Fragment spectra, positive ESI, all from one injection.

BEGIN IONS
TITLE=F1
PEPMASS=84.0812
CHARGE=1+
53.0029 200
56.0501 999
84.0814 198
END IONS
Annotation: The ion is C5H10N+. (p = 0.91). RT = 6.7 min.
Annotated peaks: 56.0501 = C3H6N+ | 84.0814 = C5H10N+ (precursor)
Ranked candidates for C5H9N [M+H]+: Pentanenitrile, CCCCC#N: 16% | 2-methyl-3-methylideneazetidine, C=C1CNC1C: 4% | something else: 80%

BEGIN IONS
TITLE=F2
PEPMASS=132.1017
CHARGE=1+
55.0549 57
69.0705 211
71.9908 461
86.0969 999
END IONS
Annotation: Likely formula C6H13NO2 ([M+H]+, ion C6H14NO2+). Class: Carboxylic acids and derivatives. (p = 0.96). RT = 5.5 min.
Annotated peaks: 55.0549 = C4H7+ | 69.0705 = C5H9+ | 86.0969 = C5H12N+
Ranked candidates for C6H13NO2 [M+H]+: Leucine, CC(C)CC(N)C(=O)O: 25% | Isoleucine, CCC(C)C(N)C(=O)O: 8% | something else: 67%

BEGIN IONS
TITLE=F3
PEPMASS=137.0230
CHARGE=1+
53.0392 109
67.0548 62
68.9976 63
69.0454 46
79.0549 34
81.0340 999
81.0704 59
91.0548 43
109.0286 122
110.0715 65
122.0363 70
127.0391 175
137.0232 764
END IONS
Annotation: The ion is C7H5O3+. Possibly formed in the source. (p = 1.00). RT = 7.2 min.
Annotated peaks: 53.0392 = C4H5+ | 68.9976 = C3HO2+ | 81.0340 = C5H5O+ | 109.0286 = C6H5O2+ | 137.0232 = C7H5O3+ (precursor)

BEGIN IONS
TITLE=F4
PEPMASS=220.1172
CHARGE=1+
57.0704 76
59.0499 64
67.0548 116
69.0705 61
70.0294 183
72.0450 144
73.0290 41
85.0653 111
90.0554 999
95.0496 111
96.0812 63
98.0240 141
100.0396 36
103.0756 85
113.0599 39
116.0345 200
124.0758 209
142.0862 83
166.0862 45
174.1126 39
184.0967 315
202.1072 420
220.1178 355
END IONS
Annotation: Likely formula C9H17NO5 ([M+H]+, ion C9H18NO5+). (p = 0.99). RT = 6.3 min.
Annotated peaks: 57.0704 = C4H9+ | 59.0499 = C3H7O+ | 67.0548 = C5H7+ | 69.0705 = C5H9+ | 70.0294 = C3H4NO+ | 72.0450 = C3H6NO+ | 73.0290 = C3H5O2+ | 85.0653 = C5H9O+ | 90.0554 = C3H8NO2+ | 95.0496 = C6H7O+ | 96.0812 = C6H10N+ | 98.0240 = C4H4NO2+ | 103.0756 = C5H11O2+ | 116.0345 = C4H6NO3+ | 124.0758 = C7H10NO+ | 142.0862 = C7H12NO2+ | 166.0862 = C9H12NO2+ | 184.0967 = C9H14NO3+ | 202.1072 = C9H16NO4+ | 220.1178 = C9H18NO5+ (precursor)
Ranked candidates for C9H17NO5 [M+H]+: pantothenic acid, CC(C)(CO)C(O)C(=O)NCCC(=O)O: 43% | something else: 57%

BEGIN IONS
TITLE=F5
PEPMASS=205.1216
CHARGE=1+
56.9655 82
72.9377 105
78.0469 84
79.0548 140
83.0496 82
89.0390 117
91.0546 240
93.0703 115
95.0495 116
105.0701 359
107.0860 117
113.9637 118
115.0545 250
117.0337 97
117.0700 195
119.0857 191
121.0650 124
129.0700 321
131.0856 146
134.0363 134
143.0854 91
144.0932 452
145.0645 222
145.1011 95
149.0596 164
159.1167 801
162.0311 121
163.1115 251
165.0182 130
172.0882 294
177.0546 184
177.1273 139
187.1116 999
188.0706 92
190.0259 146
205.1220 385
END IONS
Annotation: The ion is C13H17O2+. (p = 0.99). RT = 9.3 min.
Annotated peaks: 79.0548 = C6H7+ | 83.0496 = C5H7O+ | 89.0390 = C7H5+ | 91.0546 = C7H7+ | 93.0703 = C7H9+ | 95.0495 = C6H7O+ | 105.0701 = C8H9+ | 107.0860 = C8H11+ | 115.0545 = C9H7+ | 117.0337 = C8H5O+ | 117.0700 = C9H9+ | 119.0857 = C9H11+ | 121.0650 = C8H9O+ | 129.0700 = C10H9+ | 131.0856 = C10H11+ | 134.0363 = C8H6O2+• | 143.0854 = C11H11+ | 144.0932 = C11H12+• | 145.0645 = C10H9O+ | 145.1011 = C11H13+ | 149.0596 = C9H9O2+ | 159.1167 = C12H15+ | 163.1115 = C11H15O+ | 172.0882 = C12H12O+• | 177.1273 = C12H17O+ | 187.1116 = C13H15O+ | 205.1220 = C13H17O2+ (precursor)

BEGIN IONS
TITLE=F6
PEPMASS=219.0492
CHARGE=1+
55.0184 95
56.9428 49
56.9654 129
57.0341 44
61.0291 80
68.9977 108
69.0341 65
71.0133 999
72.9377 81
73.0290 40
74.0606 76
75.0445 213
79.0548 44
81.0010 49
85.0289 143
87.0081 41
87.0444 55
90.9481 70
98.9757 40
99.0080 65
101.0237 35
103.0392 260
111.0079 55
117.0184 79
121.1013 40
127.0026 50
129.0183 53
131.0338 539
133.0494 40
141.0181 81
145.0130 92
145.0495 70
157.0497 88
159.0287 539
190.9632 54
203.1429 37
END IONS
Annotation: The ion is C8H11O7+. (p = 0.99). RT = 5.6 min.
Annotated peaks: 55.0184 = C3H3O+ | 57.0341 = C3H5O+ | 61.0291 = C2H5O2+ | 68.9977 = C3HO2+ | 69.0341 = C4H5O+ | 71.0133 = C3H3O2+ | 75.0445 = C3H7O2+ | 79.0548 = C6H7+ | 85.0289 = C4H5O2+ | 87.0081 = C3H3O3+ | 87.0444 = C4H7O2+ | 99.0080 = C4H3O3+ | 103.0392 = C4H7O3+ | 111.0079 = C5H3O3+ | 117.0184 = C4H5O4+ | 127.0026 = C5H3O4+ | 129.0183 = C5H5O4+ | 131.0338 = C5H7O4+ | 141.0181 = C6H5O4+ | 145.0130 = C5H5O5+ | 145.0495 = C6H9O4+ | 157.0497 = C7H9O4+ | 159.0287 = C6H7O5+

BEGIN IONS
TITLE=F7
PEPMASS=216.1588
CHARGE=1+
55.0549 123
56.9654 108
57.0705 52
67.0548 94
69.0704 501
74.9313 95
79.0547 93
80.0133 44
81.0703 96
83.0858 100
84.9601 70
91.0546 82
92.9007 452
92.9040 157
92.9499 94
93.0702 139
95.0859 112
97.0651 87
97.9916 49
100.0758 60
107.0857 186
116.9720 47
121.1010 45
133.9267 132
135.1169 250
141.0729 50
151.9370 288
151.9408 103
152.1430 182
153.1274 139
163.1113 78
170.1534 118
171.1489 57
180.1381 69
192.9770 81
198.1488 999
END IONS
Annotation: Likely formula C11H21NO3 ([M+H]+, ion C11H22NO3+). (p = 0.95). RT = 9.9 min.
Annotated peaks: 55.0549 = C4H7+ | 57.0705 = C4H9+ | 67.0548 = C5H7+ | 69.0704 = C5H9+ | 79.0547 = C6H7+ | 80.0133 = C4H2NO+ | 81.0703 = C6H9+ | 83.0858 = C6H11+ | 91.0546 = C7H7+ | 93.0702 = C7H9+ | 95.0859 = C7H11+ | 97.0651 = C6H9O+ | 100.0758 = C5H10NO+ | 107.0857 = C8H11+ | 121.1010 = C9H13+ | 135.1169 = C10H15+ | 152.1430 = C10H18N+ | 153.1274 = C10H17O+ | 163.1113 = C11H15O+ | 180.1381 = C11H18NO+ | 198.1488 = C11H20NO2+
Ranked candidates for C11H21NO3 [M+H]+: 11-amino-11-oxoundecanoic acid, NC(=O)CCCCCCCCCC(=O)O (in silico): 12% | something else: 88%

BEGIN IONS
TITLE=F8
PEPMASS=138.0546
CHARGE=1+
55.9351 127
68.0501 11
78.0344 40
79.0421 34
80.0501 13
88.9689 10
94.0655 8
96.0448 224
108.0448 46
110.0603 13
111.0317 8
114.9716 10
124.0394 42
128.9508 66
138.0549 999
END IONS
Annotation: The ion is C7H8NO2+. Class: Pyridines and derivatives. (p = 1.00). RT = 7.9 min.
Annotated peaks: 68.0501 = C4H6N+ | 78.0344 = C5H4N+ | 79.0421 = C5H5N+• | 80.0501 = C5H6N+ | 96.0448 = C5H6NO+ | 108.0448 = C6H6NO+ | 110.0603 = C6H8NO+ | 124.0394 = C6H6NO2+ | 138.0549 = C7H8NO2+ (precursor)

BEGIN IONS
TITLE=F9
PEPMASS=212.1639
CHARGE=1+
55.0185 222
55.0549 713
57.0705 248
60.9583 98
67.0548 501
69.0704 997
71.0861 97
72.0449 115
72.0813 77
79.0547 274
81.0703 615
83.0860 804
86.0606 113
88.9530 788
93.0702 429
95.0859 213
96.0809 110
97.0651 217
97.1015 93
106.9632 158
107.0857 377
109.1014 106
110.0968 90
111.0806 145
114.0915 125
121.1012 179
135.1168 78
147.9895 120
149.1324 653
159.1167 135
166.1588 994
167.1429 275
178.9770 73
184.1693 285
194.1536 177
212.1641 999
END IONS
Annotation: The ion is C12H22NO2+. (p = 1.00). RT = 10.6 min.
Annotated peaks: 55.0185 = C3H3O+ | 55.0549 = C4H7+ | 57.0705 = C4H9+ | 67.0548 = C5H7+ | 69.0704 = C5H9+ | 71.0861 = C5H11+ | 72.0449 = C3H6NO+ | 72.0813 = C4H10N+ | 79.0547 = C6H7+ | 81.0703 = C6H9+ | 83.0860 = C6H11+ | 86.0606 = C4H8NO+ | 93.0702 = C7H9+ | 95.0859 = C7H11+ | 96.0809 = C6H10N+ | 97.0651 = C6H9O+ | 97.1015 = C7H13+ | 107.0857 = C8H11+ | 109.1014 = C8H13+ | 110.0968 = C7H12N+ | 111.0806 = C7H11O+ | 114.0915 = C6H12NO+ | 121.1012 = C9H13+ | 135.1168 = C10H15+ | 149.1324 = C11H17+ | 159.1167 = C12H15+ | 166.1588 = C11H20N+ | 167.1429 = C11H19O+ | 184.1693 = C11H22NO+ | 194.1536 = C12H20NO+ | 212.1641 = C12H22NO2+ (precursor)

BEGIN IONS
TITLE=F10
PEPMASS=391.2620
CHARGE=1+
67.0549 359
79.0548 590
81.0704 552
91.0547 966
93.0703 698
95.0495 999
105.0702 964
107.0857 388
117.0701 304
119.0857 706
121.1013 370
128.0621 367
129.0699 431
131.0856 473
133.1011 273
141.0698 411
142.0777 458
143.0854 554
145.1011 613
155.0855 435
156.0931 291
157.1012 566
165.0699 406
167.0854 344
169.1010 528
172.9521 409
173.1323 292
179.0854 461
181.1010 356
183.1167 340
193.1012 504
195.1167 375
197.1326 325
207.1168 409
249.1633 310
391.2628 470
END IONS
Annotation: Precursor ion composition C27H35O2+; no structure assigned. RT = 15.4 min.
Annotated peaks: 67.0549 = C5H7+ | 79.0548 = C6H7+ | 81.0704 = C6H9+ | 91.0547 = C7H7+ | 93.0703 = C7H9+ | 95.0495 = C6H7O+ | 105.0702 = C8H9+ | 107.0857 = C8H11+ | 117.0701 = C9H9+ | 119.0857 = C9H11+ | 121.1013 = C9H13+ | 128.0621 = C10H8+• | 129.0699 = C10H9+ | 131.0856 = C10H11+ | 133.1011 = C10H13+ | 141.0698 = C11H9+ | 142.0777 = C11H10+• | 143.0854 = C11H11+ | 145.1011 = C11H13+ | 155.0855 = C12H11+ | 156.0931 = C12H12+• | 157.1012 = C12H13+ | 165.0699 = C13H9+ | 167.0854 = C13H11+ | 169.1010 = C13H13+ | 173.1323 = C13H17+ | 179.0854 = C14H11+ | 181.1010 = C14H13+ | 183.1167 = C14H15+ | 193.1012 = C15H13+ | 195.1167 = C15H15+ | 197.1326 = C15H17+ | 207.1168 = C16H15+ | 391.2628 = C27H35O2+ (precursor)

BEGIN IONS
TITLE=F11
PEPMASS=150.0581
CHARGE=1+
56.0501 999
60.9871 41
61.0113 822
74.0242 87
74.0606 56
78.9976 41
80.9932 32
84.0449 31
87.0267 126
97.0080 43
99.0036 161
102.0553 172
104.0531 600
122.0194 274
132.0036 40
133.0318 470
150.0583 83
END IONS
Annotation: Putatively Methionine (C5H11NO2S, [M+H]+): C(CSC)C(N)C(=O)O. Class: Organic acids and derivatives / Carboxylic acids and derivatives. RT = 4.7 min.
Annotated peaks: 56.0501 = C3H6N+ | 61.0113 = C2H5S+ | 74.0242 = C2H4NO2+ | 74.0606 = C3H8NO+ | 84.0449 = C4H6NO+ | 87.0267 = C4H7S+ | 102.0553 = C4H8NO2+ | 104.0531 = C4H10NS+ | 133.0318 = C5H9O2S+ | 150.0583 = C5H12NO2S+ (precursor)

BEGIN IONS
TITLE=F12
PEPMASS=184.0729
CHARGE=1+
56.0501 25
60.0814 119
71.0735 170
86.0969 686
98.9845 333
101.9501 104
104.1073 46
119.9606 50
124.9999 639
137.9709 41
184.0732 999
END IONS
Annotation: The ion is C5H15NO4P+. (p = 1.00). RT = 3.3 min.
Annotated peaks: 60.0814 = C3H10N+ | 86.0969 = C5H12N+ | 98.9845 = H4O4P+ | 104.1073 = C5H14NO+ | 124.9999 = C2H6O4P+ | 184.0732 = C5H15NO4P+ (precursor)

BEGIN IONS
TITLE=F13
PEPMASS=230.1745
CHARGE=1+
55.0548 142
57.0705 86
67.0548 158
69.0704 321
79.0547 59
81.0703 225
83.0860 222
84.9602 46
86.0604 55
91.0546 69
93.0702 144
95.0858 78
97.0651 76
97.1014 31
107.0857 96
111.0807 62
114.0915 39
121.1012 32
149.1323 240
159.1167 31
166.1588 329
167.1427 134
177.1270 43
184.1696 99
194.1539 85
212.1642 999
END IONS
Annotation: Level 3: related to the [M+H]+ ion of Dodecanedioic acid, O=C(O)CCCCCCCCCCC(=O)O, with +HN -O (-0.9840 Da). Likely C12H23NO3, observed as [M+H]+. Treat the relationship as a lead only. RT = 10.6 min.
Annotated peaks: 55.0548 = C4H7+ | 57.0705 = C4H9+ | 67.0548 = C5H7+ | 69.0704 = C5H9+ | 79.0547 = C6H7+ | 81.0703 = C6H9+ | 83.0860 = C6H11+ | 91.0546 = C7H7+ | 93.0702 = C7H9+ | 95.0858 = C7H11+ | 97.0651 = C6H9O+ | 97.1014 = C7H13+ | 107.0857 = C8H11+ | 111.0807 = C7H11O+ | 114.0915 = C6H12NO+ | 121.1012 = C9H13+ | 149.1323 = C11H17+ | 159.1167 = C12H15+ | 166.1588 = C11H20N+ | 167.1427 = C11H19O+ | 177.1270 = C12H17O+ | 184.1696 = C11H22NO+ | 194.1539 = C12H20NO+ | 212.1642 = C12H22NO2+

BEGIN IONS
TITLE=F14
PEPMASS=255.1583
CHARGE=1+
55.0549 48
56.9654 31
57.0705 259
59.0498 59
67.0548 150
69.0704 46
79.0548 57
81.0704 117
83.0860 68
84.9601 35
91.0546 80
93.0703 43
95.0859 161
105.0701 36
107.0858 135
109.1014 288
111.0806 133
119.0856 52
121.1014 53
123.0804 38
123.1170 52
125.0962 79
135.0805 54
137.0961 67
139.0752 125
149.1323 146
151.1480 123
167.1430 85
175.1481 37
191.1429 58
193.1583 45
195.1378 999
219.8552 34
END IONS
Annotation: The ion is C14H23O4+. (p = 0.99). RT = 12.9 min.
Annotated peaks: 55.0549 = C4H7+ | 57.0705 = C4H9+ | 59.0498 = C3H7O+ | 67.0548 = C5H7+ | 69.0704 = C5H9+ | 79.0548 = C6H7+ | 81.0704 = C6H9+ | 83.0860 = C6H11+ | 91.0546 = C7H7+ | 93.0703 = C7H9+ | 95.0859 = C7H11+ | 107.0858 = C8H11+ | 109.1014 = C8H13+ | 111.0806 = C7H11O+ | 119.0856 = C9H11+ | 121.1014 = C9H13+ | 123.1170 = C9H15+ | 125.0962 = C8H13O+ | 135.0805 = C9H11O+ | 137.0961 = C9H13O+ | 139.0752 = C8H11O2+ | 149.1323 = C11H17+ | 151.1480 = C11H19+ | 167.1430 = C11H19O+ | 191.1429 = C13H19O+ | 193.1583 = C13H21O+ | 195.1378 = C12H19O2+

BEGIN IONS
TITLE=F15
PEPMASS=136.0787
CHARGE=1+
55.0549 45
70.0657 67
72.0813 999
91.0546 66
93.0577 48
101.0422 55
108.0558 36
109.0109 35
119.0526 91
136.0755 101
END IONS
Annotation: Likely formula C5H13NOS ([M+H]+, ion C5H14NOS+). (p = 0.97). RT = 3.4 min.
Annotated peaks: 55.0549 = C4H7+ | 70.0657 = C4H8N+ | 72.0813 = C4H10N+ | 101.0422 = C5H9S+ | 119.0526 = C5H11OS+
Ranked candidates for C5H13NOS [M+H]+: 4-methylsulfinylbutan-1-amine, CS(=O)CCCCN: 16% | something else: 84%

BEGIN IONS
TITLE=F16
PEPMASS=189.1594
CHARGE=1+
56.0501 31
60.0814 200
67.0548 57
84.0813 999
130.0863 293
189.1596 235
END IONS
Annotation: The ion is C9H21N2O2+. Class: Carboxylic acids and derivatives. (p = 1.00). RT = 3.1 min.
Annotated peaks: 60.0814 = C3H10N+ | 67.0548 = C5H7+ | 84.0813 = C5H10N+ | 130.0863 = C6H12NO2+ | 189.1596 = C9H21N2O2+ (precursor)

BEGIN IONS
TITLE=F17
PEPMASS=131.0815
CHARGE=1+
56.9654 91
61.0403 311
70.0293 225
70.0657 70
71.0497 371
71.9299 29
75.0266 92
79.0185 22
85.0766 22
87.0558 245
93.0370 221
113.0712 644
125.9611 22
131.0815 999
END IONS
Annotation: Likely formula C5H10N2O2 ([M+H]+, ion C5H11N2O2+). (p = 0.79). RT = 5.6 min.
Annotated peaks: 70.0293 = C3H4NO+ | 70.0657 = C4H8N+ | 71.0497 = C4H7O+ | 87.0558 = C3H7N2O+ | 113.0712 = C5H9N2O+ | 131.0815 = C5H11N2O2+ (precursor)
Ranked candidates for C5H10N2O2 [M+H]+: 4-hydroxy-6-methyl-1,3-diazinan-2-one, CC1CC(O)NC(=O)N1: 33% | something else: 67%

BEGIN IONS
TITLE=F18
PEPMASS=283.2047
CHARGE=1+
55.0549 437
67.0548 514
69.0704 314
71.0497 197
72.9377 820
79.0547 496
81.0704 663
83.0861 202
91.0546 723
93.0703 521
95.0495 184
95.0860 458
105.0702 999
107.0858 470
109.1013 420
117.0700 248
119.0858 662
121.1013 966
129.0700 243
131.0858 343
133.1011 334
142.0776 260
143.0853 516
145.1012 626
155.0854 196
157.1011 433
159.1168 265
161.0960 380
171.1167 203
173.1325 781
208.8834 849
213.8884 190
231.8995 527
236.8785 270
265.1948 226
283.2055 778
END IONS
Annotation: The ion is C20H27O+. (p = 1.00). RT = 14.7 min.
Annotated peaks: 55.0549 = C4H7+ | 67.0548 = C5H7+ | 69.0704 = C5H9+ | 71.0497 = C4H7O+ | 79.0547 = C6H7+ | 81.0704 = C6H9+ | 83.0861 = C6H11+ | 91.0546 = C7H7+ | 93.0703 = C7H9+ | 95.0495 = C6H7O+ | 95.0860 = C7H11+ | 105.0702 = C8H9+ | 107.0858 = C8H11+ | 109.1013 = C8H13+ | 117.0700 = C9H9+ | 119.0858 = C9H11+ | 121.1013 = C9H13+ | 129.0700 = C10H9+ | 131.0858 = C10H11+ | 133.1011 = C10H13+ | 142.0776 = C11H10+• | 143.0853 = C11H11+ | 145.1012 = C11H13+ | 155.0854 = C12H11+ | 157.1011 = C12H13+ | 159.1168 = C12H15+ | 161.0960 = C11H13O+ | 171.1167 = C13H15+ | 173.1325 = C13H17+ | 265.1948 = C20H25+ | 283.2055 = C20H27O+ (precursor)
Ranked candidates for C20H26O [M+H]+: 3,4-didehydroretinal, CC(C=CC=C(C)C=CC1=C(C)C=CCC1(C)C)=CC=O: 20% | CC(C=CC=C(C)C1=CC2=C(C)CCCC2(C)C1)=CC=O: 4% | something else: 76%

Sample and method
Sample origin: Arabidopsis thaliana
MS platform: Q Exactive
Material: leaves
Genotype: wild type (Col)
Method: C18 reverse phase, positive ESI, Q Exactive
Treatment: wounding
Setting: ambient light
Time: 3 h after wounding
Extract: methanol-water (1:1)
Project: Athaliana WT mutant 0-6h positive mode
Accession: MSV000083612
